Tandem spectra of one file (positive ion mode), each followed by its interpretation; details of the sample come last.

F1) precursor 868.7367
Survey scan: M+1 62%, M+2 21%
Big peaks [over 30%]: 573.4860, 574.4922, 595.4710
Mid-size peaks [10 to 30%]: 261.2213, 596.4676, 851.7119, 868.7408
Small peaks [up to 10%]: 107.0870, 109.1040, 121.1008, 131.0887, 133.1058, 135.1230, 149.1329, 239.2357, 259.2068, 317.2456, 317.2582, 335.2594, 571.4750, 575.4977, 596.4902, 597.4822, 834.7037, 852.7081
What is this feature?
triacylglycerol; TG 52:6; C55H94O6; [M+NH4]+. RT 7.7 min. Collision energy 20.
Fragment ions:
107.0870 C8H11+
121.1008 C9H13+
149.1329 C11H17+
239.2357 C16H31O+
261.2213 C18H29O+
317.2456 C21H33O2+
571.4750 C37H63O4+
573.4860 C37H65O4+
595.4710 C39H63O4+
596.4676 C38H62NO4+
596.4902 C35H66NO6+
597.4822 C39H65O4+
851.7119 C55H95O6+ (loss of NH3)
852.7081 C54H94NO6+ (loss of CH4)
868.7408 C55H98NO6+ (precursor)

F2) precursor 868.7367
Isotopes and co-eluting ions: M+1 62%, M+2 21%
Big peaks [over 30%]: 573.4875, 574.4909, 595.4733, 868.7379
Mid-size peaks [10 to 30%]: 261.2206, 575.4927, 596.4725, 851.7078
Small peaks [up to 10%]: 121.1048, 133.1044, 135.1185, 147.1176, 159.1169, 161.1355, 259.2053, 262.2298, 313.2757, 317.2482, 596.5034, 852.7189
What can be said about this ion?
Lipid: TG 52:6 (C55H94O6, [M+NH4]+). Only the total of carbons and double bonds is known. RT 7.7 min. Collision energy 20.
Fragment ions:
135.1185 C10H15+
147.1176 C11H15+
261.2206 C18H29O+
313.2757 C19H37O3+
317.2482 C21H33O2+
573.4875 C37H65O4+
595.4733 C39H63O4+
596.4725 C38H62NO4+
851.7078 C55H95O6+ (loss of NH3)
868.7379 C55H98NO6+ (precursor)

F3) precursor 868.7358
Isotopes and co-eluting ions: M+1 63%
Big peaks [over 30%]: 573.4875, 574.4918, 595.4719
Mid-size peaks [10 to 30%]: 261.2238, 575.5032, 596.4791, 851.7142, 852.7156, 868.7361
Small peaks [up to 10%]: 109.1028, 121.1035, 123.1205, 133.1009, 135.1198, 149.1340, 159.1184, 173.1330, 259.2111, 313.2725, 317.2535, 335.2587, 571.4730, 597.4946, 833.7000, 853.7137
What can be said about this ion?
[M+NH4]+ of TG 52:6, C55H94O6 (rule-based lipid annotation). RT 7.7 min. Collision energy 20.
Fragment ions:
159.1184 C12H15+
261.2238 C18H29O+
313.2725 C19H37O3+
335.2587 C21H35O3+
573.4875 C37H65O4+
575.5032 C37H67O4+
595.4719 C39H63O4+
833.7000 C55H93O5+ (loss of H2O + NH3)
851.7142 C55H95O6+ (loss of NH3)
852.7156 C54H94NO6+ (loss of CH4)
868.7361 C55H98NO6+ (precursor)

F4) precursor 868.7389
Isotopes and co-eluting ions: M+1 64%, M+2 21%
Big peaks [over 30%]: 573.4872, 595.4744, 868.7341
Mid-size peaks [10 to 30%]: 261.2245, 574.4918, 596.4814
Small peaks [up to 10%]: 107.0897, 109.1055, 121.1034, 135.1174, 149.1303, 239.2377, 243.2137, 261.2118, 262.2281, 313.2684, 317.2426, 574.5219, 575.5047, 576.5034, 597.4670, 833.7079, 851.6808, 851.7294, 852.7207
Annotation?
Level 3: TG 52:6 | C55H94O6 | [M+NH4]+. Sum composition; the individual chains are not resolved. RT 7.7 min. Collision energy 20.
Fragment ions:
135.1174 C10H15+
573.4872 C37H65O4+
574.5219 C37H68NO3+
575.5047 C37H67O4+
595.4744 C39H63O4+
868.7341 C55H98NO6+ (precursor)

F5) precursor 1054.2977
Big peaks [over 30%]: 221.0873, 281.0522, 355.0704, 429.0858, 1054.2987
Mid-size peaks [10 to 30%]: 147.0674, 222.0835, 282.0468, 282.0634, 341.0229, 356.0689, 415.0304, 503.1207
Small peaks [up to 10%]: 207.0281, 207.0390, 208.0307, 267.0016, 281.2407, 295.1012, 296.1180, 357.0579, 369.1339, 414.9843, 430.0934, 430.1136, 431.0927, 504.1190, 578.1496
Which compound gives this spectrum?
Not annotated. RT 7.7 min. Collision energy 20.

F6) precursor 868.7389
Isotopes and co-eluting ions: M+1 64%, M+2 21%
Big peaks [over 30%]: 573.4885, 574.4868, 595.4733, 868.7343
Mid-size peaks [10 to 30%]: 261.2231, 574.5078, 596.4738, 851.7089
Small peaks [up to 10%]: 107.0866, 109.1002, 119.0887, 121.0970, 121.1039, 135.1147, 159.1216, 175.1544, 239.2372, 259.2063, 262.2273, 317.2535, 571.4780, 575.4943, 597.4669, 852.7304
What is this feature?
The ion is C55H98NO6+. Class: Glycerolipids. RT 7.7 min. Collision energy 20.
Fragment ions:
239.2372 C16H31O+
259.2063 C18H27O+
261.2231 C18H29O+
571.4780 C37H63O4+
573.4885 C37H65O4+
574.4868 C36H64NO4+
574.5078 C33H68NO6+
595.4733 C39H63O4+
851.7089 C55H95O6+ (loss of NH3)
868.7343 C55H98NO6+ (precursor)

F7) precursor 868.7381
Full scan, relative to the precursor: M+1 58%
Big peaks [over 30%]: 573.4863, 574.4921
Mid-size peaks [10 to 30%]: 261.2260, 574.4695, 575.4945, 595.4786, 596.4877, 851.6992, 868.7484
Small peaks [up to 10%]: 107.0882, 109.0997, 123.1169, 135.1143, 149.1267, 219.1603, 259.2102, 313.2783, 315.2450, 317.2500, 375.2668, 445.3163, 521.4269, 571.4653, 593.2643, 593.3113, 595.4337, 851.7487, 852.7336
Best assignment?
[M+NH4]+ of TG 52:6, C55H94O6 (rule-based lipid annotation). RT 7.8 min. Collision energy 20.
Fragment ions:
109.0997 C8H13+
123.1169 C9H15+
219.1603 C11H23O4+
375.2668 C27H35O+
573.4863 C37H65O4+
596.4877 C35H66NO6+
868.7484 C55H98NO6+ (precursor)

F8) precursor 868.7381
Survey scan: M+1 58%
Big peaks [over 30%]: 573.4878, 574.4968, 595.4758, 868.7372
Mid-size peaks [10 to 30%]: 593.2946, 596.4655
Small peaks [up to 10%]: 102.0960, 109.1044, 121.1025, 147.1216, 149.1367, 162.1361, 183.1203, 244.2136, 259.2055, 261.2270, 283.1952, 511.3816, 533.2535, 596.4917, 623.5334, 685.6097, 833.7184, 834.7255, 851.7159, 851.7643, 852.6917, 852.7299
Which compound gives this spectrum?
triacylglycerol; TG 52:6; C55H94O6; [M+NH4]+. Sum composition; the individual chains are not resolved. RT 7.8 min. Collision energy 20.
Fragment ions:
121.1025 C9H13+
259.2055 C18H27O+
511.3816 C33H51O4+
573.4878 C37H65O4+
595.4758 C39H63O4+
596.4655 C38H62NO4+
596.4917 C35H66NO6+
623.5334 C42H71O3+
685.6097 C45H81O4+
851.7159 C55H95O6+ (loss of NH3)
868.7372 C55H98NO6+ (precursor)

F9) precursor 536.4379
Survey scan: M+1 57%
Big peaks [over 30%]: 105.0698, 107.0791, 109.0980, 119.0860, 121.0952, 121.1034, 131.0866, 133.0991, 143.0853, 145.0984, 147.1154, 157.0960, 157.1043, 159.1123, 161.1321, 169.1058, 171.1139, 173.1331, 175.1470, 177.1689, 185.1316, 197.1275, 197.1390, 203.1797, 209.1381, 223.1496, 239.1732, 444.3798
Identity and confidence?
No annotation. RT 7.8 min. Collision energy 20.

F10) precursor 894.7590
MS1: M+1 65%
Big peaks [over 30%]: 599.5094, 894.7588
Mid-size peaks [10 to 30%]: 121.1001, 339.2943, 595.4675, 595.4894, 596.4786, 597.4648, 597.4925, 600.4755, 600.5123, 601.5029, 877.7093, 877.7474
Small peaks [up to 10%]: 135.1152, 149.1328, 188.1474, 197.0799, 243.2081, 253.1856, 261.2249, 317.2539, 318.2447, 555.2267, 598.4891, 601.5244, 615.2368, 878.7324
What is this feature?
C57H100NO6+; most likely C57H96O6 as [M+NH4]+. No structure assigned. Class: Glycerolipids. RT 7.8 min. Collision energy 20.
Fragment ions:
121.1001 C9H13+
135.1152 C10H15+
149.1328 C11H17+
197.0799 C10H13O4+
243.2081 C18H27+
595.4675 C39H63O4+
595.4894 C36H67O6+
597.4925 C39H65O4+
599.5094 C39H67O4+
601.5244 C39H69O4+
894.7588 C57H100NO6+ (precursor)

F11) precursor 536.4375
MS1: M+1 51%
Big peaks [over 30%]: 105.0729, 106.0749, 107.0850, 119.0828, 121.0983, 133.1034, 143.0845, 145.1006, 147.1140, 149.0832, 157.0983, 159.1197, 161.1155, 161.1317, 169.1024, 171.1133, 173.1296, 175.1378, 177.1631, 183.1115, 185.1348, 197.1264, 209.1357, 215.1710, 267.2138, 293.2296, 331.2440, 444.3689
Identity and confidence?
Unknown. RT 7.8 min. Collision energy 20.

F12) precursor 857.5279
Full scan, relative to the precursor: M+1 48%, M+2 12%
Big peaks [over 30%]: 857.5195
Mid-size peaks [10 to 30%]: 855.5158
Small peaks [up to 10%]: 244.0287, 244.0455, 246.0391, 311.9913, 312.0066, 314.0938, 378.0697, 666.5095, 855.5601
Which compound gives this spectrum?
Not annotated. RT 7.9 min. Collision energy 20.

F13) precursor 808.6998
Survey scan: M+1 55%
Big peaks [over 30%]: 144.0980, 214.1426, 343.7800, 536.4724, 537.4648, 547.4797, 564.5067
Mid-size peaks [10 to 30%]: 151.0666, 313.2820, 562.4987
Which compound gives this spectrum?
No annotation. RT 7.9 min. Collision energy 20.

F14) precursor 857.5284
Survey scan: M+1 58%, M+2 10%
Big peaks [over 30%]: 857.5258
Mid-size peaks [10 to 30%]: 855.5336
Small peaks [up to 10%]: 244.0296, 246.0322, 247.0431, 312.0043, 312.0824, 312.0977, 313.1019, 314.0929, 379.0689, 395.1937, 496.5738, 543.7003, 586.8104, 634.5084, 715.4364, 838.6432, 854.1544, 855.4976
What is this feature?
Unassigned. RT 7.9 min. Collision energy 20.

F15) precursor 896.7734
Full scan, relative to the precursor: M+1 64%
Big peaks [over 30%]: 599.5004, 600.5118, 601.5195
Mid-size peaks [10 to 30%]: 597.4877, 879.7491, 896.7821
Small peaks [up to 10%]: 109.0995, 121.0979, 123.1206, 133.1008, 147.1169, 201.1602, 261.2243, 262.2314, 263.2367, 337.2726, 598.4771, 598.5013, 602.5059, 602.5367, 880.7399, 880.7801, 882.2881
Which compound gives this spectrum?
triacylglycerol; TG 54:6; C57H98O6; [M+NH4]+. Sum composition; the individual chains are not resolved. RT 8.0 min. Collision energy 20.
Fragment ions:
109.0995 C8H13+
133.1008 C10H13+
261.2243 C18H29O+
263.2367 C18H31O+
597.4877 C39H65O4+
598.4771 C38H64NO4+
598.5013 C35H68NO6+
599.5004 C39H67O4+
601.5195 C39H69O4+
602.5367 C35H72NO6+
879.7491 C57H99O6+ (loss of NH3)
880.7399 C56H98NO6+ (loss of CH4)

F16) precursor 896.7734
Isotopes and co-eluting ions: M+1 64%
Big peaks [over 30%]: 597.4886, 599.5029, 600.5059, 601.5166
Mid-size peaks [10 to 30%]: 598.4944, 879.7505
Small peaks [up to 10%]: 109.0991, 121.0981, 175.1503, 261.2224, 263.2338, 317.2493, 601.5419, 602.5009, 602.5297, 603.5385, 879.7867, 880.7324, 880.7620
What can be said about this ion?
Lipid: TG 54:6 (C57H98O6, [M+NH4]+). Only the total of carbons and double bonds is known. RT 8.0 min. Collision energy 20.
Fragment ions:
261.2224 C18H29O+
597.4886 C39H65O4+
599.5029 C39H67O4+
601.5166 C39H69O4+
601.5419 C36H73O6+
602.5297 C35H72NO6+
603.5385 C39H71O4+
879.7505 C57H99O6+ (loss of NH3)
880.7324 C56H98NO6+ (loss of CH4)

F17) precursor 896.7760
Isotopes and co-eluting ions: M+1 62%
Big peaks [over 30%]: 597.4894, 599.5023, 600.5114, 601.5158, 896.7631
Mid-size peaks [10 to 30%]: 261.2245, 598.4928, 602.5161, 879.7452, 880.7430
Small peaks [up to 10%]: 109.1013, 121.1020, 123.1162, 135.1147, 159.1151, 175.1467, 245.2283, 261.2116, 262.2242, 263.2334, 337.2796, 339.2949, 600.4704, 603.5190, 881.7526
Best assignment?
The ion is C57H102NO6+. Class: Glycerolipids. RT 8.0 min. Collision energy 20.
Fragment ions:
109.1013 C8H13+
121.1020 C9H13+
123.1162 C9H15+
245.2283 C18H29+
597.4894 C39H65O4+
599.5023 C39H67O4+
601.5158 C39H69O4+
602.5161 C38H68NO4+
879.7452 C57H99O6+ (loss of NH3)
880.7430 C56H98NO6+ (loss of CH4)
896.7631 C57H102NO6+ (precursor)

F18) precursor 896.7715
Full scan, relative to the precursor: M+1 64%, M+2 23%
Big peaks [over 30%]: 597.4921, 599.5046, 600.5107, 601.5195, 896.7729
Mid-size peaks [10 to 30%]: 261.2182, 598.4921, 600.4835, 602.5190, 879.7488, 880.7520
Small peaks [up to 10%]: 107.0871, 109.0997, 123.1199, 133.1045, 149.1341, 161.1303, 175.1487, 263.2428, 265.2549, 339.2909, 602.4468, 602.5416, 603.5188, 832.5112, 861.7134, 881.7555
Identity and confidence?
The ion is C57H102NO6+. Class: Glycerolipids. RT 8.0 min. Collision energy 20.
Fragment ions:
109.0997 C8H13+
175.1487 C13H19+
265.2549 C18H33O+
339.2909 C21H39O3+
597.4921 C39H65O4+
599.5046 C39H67O4+
601.5195 C39H69O4+
602.4468 C36H60NO6+
602.5190 C38H68NO4+
879.7488 C57H99O6+ (loss of NH3)
896.7729 C57H102NO6+ (precursor)

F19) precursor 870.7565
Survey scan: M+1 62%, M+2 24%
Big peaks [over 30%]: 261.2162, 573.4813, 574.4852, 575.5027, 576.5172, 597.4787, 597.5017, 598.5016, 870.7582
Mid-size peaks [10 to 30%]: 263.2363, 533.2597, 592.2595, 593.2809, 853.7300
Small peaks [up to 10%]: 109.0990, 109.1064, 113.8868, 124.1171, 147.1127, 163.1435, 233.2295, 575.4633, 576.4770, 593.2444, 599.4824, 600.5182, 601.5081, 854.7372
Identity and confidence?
The ion is C55H100NO6+. Class: Glycerolipids. RT 8.0 min. Collision energy 20.
Fragment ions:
263.2363 C18H31O+
573.4813 C37H65O4+
575.4633 C36H63O5+
575.5027 C37H67O4+
576.5172 C33H70NO6+
598.5016 C35H68NO6+
600.5182 C35H70NO6+
853.7300 C55H97O6+ (loss of NH3)
870.7582 C55H100NO6+ (precursor)

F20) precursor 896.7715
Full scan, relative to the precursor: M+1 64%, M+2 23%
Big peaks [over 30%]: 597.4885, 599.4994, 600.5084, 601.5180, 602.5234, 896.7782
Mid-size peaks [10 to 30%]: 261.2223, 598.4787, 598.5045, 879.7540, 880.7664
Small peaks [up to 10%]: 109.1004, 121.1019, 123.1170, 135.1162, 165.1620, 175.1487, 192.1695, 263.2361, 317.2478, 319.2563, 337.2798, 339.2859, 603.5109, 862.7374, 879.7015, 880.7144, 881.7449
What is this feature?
The ion is C57H102NO6+. Class: Glycerolipids. RT 8.0 min. Collision energy 20.
Fragment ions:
109.1004 C8H13+
121.1019 C9H13+
123.1170 C9H15+
135.1162 C10H15+
165.1620 C12H21+
261.2223 C18H29O+
263.2361 C18H31O+
317.2478 C21H33O2+
339.2859 C21H39O3+
597.4885 C39H65O4+
598.4787 C38H64NO4+
598.5045 C35H68NO6+
599.4994 C39H67O4+
601.5180 C39H69O4+
896.7782 C57H102NO6+ (precursor)

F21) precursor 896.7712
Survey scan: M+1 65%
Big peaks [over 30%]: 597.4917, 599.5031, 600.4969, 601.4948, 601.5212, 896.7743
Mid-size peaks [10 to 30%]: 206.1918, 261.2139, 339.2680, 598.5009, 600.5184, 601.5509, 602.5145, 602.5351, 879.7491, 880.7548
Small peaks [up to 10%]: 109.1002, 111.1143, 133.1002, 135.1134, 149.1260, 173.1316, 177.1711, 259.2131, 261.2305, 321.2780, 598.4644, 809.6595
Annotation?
The ion is C57H102NO6+. Class: Glycerolipids. RT 8.1 min. Collision energy 20.
Fragment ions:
109.1002 C8H13+
133.1002 C10H13+
173.1316 C13H17+
206.1918 C14H24N+
321.2780 C21H37O2+
339.2680 C24H35O+
597.4917 C39H65O4+
598.5009 C35H68NO6+
599.5031 C39H67O4+
600.4969 C38H66NO4+
600.5184 C35H70NO6+
601.5212 C39H69O4+
601.5509 C40H73O3+
602.5145 C38H68NO4+
602.5351 C35H72NO6+
809.6595 C52H89O6+ (loss of C5H13N)
879.7491 C57H99O6+ (loss of NH3)
896.7743 C57H102NO6+ (precursor)

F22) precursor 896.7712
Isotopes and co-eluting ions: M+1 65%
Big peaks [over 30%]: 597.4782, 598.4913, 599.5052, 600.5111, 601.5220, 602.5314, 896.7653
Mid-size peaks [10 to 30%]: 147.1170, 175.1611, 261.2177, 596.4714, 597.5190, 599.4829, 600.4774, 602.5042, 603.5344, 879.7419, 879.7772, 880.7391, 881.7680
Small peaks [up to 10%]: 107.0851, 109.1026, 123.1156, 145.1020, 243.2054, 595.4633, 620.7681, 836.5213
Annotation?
The ion is C57H102NO6+. Class: Glycerolipids. RT 8.1 min. Collision energy 20.
Fragment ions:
107.0851 C8H11+
109.1026 C8H13+
123.1156 C9H15+
145.1020 C11H13+
147.1170 C11H15+
596.4714 C38H62NO4+
597.5190 C40H69O3+
599.5052 C39H67O4+
601.5220 C39H69O4+
602.5314 C35H72NO6+
879.7419 C57H99O6+ (loss of NH3)
880.7391 C56H98NO6+ (loss of CH4)
896.7653 C57H102NO6+ (precursor)

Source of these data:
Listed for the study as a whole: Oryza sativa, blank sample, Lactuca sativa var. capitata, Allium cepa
Mass spectrometer: Waters Xevo G2 Q-Tof
Run details: organism: Cucumis melo var. cantalupo; cultivar: Panna; growth med: soil (promix and vermiculite); tissue: leaf, stem
Project: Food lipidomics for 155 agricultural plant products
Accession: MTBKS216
